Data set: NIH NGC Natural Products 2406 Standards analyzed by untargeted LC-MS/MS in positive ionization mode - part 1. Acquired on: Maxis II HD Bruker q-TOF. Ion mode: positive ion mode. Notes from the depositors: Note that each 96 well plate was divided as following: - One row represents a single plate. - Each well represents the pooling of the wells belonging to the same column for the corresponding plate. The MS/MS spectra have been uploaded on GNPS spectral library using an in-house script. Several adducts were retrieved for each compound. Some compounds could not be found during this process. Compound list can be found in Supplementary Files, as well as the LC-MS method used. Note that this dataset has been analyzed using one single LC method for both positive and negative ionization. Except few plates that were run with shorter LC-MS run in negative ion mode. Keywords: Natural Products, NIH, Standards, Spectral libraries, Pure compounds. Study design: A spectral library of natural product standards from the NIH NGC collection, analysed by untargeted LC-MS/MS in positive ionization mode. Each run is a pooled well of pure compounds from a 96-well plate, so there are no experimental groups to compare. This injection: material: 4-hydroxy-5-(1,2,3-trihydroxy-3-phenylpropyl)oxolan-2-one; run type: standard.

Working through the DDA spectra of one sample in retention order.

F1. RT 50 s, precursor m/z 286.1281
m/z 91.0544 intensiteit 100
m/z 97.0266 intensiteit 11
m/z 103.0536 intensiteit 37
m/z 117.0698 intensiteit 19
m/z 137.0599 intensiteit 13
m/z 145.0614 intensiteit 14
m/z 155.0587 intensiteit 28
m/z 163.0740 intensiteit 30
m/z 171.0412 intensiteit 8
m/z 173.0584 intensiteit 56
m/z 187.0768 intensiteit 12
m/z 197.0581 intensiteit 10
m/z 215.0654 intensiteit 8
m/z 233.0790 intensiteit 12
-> Ion formula C13H20NO6+; adduct and structure open.
Peaks:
- 91.0544 = C7H7+
- 97.0266 = C5H5O2+
- 103.0536 = C8H7+
- 117.0698 = C9H9+
- 137.0599 = C8H9O2+
- 163.0740 = C10H11O2+
- 173.0584 = C11H9O2+
- 187.0768 = C12H11O2+ loss of CH9NO4
- 197.0581 = C13H9O2+ loss of H11NO4
- 233.0790 = C13H13O4+ loss of 2 H2O + NH3

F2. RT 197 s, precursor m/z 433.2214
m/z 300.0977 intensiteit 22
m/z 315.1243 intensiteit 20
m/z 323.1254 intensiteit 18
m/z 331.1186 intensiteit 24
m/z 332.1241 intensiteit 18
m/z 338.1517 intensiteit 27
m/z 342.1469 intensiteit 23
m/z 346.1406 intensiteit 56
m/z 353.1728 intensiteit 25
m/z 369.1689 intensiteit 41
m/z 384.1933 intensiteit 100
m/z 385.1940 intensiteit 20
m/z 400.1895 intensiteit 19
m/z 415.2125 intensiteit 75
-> Likely formula C24H32O7 ([M+H]+, ion C24H33O7+). Class: Tannins.
Peaks:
- 315.1243 = C18H19O5+
- 331.1186 = C18H19O6+
- 353.1728 = C22H25O4+ loss of C2H8O3
- 369.1689 = C22H25O5+ loss of C2H8O2
- 415.2125 = C24H31O6+ loss of H2O
Chance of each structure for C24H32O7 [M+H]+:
- 0.44 Schizandrin, COc1cc2c(c(OC)c1OC)-c1c(cc(OC)c(OC)c1OC)CC(C)(O)C(C)C2
- 0.56 not listed

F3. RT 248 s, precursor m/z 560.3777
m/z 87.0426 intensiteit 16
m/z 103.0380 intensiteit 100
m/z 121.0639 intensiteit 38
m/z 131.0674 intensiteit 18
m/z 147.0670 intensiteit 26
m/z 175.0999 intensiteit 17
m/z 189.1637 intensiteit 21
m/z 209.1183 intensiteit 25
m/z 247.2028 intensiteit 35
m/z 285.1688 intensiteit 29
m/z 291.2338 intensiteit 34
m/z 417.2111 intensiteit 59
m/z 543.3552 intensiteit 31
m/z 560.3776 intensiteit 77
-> Ion formula C29H54NO9+; adduct and structure open.
Peaks:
- 87.0426 = C4H7O2+
- 103.0380 = C4H7O3+
- 121.0639 = C8H9O+
- 189.1637 = C14H21+
- 209.1183 = C12H17O3+
- 247.2028 = C17H27O+
- 285.1688 = C15H25O5+
- 291.2338 = C19H31O2+
- 417.2111 = C20H33O9+
- 543.3552 = C29H51O9+ loss of NH3
- 560.3776 = C29H54NO9+ precursor

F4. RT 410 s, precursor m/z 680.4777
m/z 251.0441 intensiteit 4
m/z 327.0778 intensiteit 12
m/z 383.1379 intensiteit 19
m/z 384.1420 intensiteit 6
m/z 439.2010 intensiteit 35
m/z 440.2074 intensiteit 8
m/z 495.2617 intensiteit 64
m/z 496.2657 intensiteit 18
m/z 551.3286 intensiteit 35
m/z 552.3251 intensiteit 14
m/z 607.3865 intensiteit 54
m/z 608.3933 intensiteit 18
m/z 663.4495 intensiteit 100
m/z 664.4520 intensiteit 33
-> Ion formula C42H67NO4P+; adduct and structure open. Class: Organic phosphoric acids and derivatives.
Peaks:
- 251.0441 = C12H12O4P+
- 383.1379 = C22H24O4P+
- 439.2010 = C26H32O4P+
- 495.2617 = C30H40O4P+
- 551.3286 = C34H48O4P+
- 552.3251 = C33H47NO4P+
- 607.3865 = C38H56O4P+ loss of C4H11N
- 608.3933 = C37H55NO4P+ loss of C5H12
- 663.4495 = C42H64O4P+ loss of NH3

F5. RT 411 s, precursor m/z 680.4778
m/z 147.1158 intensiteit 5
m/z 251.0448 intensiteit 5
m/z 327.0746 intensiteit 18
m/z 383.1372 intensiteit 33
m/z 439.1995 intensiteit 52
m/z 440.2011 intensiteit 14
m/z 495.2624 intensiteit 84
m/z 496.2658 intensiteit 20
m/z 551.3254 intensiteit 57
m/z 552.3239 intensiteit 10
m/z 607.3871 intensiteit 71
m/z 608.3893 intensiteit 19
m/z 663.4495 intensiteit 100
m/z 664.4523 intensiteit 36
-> Ion formula C42H67NO4P+; adduct and structure open. Class: Organic phosphoric acids and derivatives.
Peaks:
- 147.1158 = C11H15+
- 251.0448 = C12H12O4P+
- 327.0746 = C18H16O4P+
- 383.1372 = C22H24O4P+
- 439.1995 = C26H32O4P+
- 495.2624 = C30H40O4P+
- 551.3254 = C34H48O4P+
- 552.3239 = C33H47NO4P+
- 607.3871 = C38H56O4P+ loss of C4H11N
- 663.4495 = C42H64O4P+ loss of NH3
